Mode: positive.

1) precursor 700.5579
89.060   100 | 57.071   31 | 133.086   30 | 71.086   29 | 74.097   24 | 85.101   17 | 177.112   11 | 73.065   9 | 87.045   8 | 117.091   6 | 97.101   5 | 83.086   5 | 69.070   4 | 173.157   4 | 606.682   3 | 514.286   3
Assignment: The ion is C36H78NO11+. (p = 0.99). Retention 679 s.
Peak formulas, by exact mass: 57.071 C4H9+; 71.086 C5H11+; 73.065 C4H9O+; 83.086 C6H11+; 85.101 C6H13+; 87.045 C4H7O2+; 89.060 C4H9O2+; 97.101 C7H13+; 117.091 C6H13O2+; 133.086 C6H13O3+; 177.112 C8H17O4+

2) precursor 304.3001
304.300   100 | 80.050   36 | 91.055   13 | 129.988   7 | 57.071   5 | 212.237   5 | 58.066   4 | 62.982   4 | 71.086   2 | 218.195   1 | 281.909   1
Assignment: Cetylpyridinium, CCCCCCCCCCCCCCCC[n+]1ccccc1 or a close isomer (C21H38N, [M]+). Likely class: Pyridines and derivatives. (p = 0.92). Retention 679 s.
Peak formulas, by exact mass: 57.071 C4H9+; 58.066 C3H8N+; 71.086 C5H11+; 80.050 C5H6N+; 91.055 C7H7+; 212.237 C14H30N+ (loss of C7H8); 304.300 C21H38N+ precursor
Structure candidates for C21H38N [M]+, most likely first: Cetylpyridinium, CCCCCCCCCCCCCCCC[n+]1ccccc1 (0.92); not listed (0.08)

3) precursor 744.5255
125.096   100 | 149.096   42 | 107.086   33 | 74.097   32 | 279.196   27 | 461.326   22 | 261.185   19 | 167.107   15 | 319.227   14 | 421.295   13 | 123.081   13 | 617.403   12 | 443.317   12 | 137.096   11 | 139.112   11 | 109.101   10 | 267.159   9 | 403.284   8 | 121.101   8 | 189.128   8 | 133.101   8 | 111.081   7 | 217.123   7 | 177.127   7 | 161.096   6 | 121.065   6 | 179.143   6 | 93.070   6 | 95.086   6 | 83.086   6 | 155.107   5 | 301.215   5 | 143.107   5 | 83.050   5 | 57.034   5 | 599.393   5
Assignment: The ion is C40H74NO11+. (p = 0.99). Retention 686 s.
Peak formulas, by exact mass: 57.034 C3H5O+; 83.050 C5H7O+; 83.086 C6H11+; 93.070 C7H9+; 95.086 C7H11+; 107.086 C8H11+; 109.101 C8H13+; 111.081 C7H11O+; 121.065 C8H9O+; 121.101 C9H13+; 123.081 C8H11O+; 125.096 C8H13O+; 133.101 C10H13+; 137.096 C9H13O+; 139.112 C9H15O+; 143.107 C8H15O2+; 149.096 C10H13O+; 155.107 C9H15O2+; 161.096 C11H13O+; 167.107 C10H15O2+; 177.127 C12H17O+; 179.143 C12H19O+; 189.128 C13H17O+; 217.123 C14H17O2+; 261.185 C17H25O2+; 267.159 C15H23O4+; 279.196 C17H27O3+; 319.227 C20H31O3+; 403.284 C25H39O4+; 421.295 C25H41O5+

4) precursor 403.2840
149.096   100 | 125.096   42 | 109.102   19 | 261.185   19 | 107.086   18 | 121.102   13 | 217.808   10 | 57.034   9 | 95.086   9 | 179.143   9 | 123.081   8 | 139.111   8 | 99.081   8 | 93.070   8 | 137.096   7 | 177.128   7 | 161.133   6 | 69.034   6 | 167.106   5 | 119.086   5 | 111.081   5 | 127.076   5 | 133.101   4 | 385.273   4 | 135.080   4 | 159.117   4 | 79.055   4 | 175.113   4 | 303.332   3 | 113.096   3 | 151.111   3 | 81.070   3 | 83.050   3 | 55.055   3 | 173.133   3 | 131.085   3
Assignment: The ion is C25H39O4+. (p = 0.94). Retention 689 s.
Peak formulas, by exact mass: 57.034 C3H5O+; 69.034 C4H5O+; 93.070 C7H9+; 95.086 C7H11+; 99.081 C6H11O+; 107.086 C8H11+; 109.102 C8H13+; 111.081 C7H11O+; 119.086 C9H11+; 121.102 C9H13+; 123.081 C8H11O+; 125.096 C8H13O+; 127.076 C7H11O2+; 133.101 C10H13+; 137.096 C9H13O+; 139.111 C9H15O+; 149.096 C10H13O+; 161.133 C12H17+; 167.106 C10H15O2+; 177.128 C12H17O+; 179.143 C12H19O+; 261.185 C17H25O2+

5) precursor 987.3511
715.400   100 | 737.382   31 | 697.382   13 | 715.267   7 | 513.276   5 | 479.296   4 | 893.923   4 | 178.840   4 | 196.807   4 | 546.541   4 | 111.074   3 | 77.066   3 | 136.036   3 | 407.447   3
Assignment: No confident match or formula. Retention 690 s.

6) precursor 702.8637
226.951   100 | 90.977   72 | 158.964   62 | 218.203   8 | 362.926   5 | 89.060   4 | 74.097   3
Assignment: No annotation. Retention 698 s.

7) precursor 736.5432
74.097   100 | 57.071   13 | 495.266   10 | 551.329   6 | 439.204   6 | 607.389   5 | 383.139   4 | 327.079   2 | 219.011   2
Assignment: Unknown. Retention 712 s.

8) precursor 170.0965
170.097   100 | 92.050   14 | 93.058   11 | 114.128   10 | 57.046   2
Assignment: The ion is C12H12N+. Likely class: Benzene and substituted derivatives. (p = 1.00). Retention 726 s.
Peak formulas, by exact mass: 92.050 C6H6N+ (loss of C6H6); 93.058 C6H7N+•; 170.097 C12H12N+ precursor

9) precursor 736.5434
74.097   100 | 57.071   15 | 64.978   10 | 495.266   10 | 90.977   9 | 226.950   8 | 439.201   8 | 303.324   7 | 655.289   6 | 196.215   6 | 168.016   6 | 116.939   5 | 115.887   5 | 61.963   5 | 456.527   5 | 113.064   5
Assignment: No confident match or formula. Retention 730 s.

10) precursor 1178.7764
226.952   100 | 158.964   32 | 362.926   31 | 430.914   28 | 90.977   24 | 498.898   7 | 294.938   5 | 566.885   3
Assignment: No confident match or formula. Retention 736 s.

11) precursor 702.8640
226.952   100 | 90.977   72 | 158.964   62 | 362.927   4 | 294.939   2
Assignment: Unknown. Retention 739 s.

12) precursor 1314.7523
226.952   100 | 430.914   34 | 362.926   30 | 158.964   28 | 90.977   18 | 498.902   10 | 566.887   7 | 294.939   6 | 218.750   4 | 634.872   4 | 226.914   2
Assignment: Unknown. Retention 755 s.

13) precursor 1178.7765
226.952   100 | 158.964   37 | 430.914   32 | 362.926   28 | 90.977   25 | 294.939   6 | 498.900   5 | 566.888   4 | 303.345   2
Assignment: Unassigned. Retention 757 s.

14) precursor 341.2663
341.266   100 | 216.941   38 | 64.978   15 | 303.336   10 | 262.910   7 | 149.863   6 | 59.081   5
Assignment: Unassigned. Retention 764 s.

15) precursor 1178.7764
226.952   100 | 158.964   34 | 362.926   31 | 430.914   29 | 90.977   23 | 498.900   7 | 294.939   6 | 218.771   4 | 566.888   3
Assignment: No annotation. Retention 768 s.

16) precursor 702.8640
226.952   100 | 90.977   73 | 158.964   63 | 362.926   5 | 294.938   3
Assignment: No confident match or formula. Retention 773 s.

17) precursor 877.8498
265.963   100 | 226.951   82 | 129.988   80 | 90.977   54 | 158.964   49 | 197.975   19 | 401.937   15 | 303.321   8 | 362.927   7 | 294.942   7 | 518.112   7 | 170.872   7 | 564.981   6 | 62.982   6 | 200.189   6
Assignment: Unknown. Retention 785 s.

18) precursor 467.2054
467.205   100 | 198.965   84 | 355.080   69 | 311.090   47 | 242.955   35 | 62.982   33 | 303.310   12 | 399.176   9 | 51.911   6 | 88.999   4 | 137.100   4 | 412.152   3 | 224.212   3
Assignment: Unassigned. Retention 805 s.

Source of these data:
Mass spectrometer: Q Exactive HF
Preparation in this study: Commercial natural product pool at 5 ug/mL; Q Exactive HF LC-MS/MS in DDA mode with varied acquisition parameters.
Method: DDA, apex trigger off
Dose: 5 ug/mL
Material: commercial natural products pool
Study: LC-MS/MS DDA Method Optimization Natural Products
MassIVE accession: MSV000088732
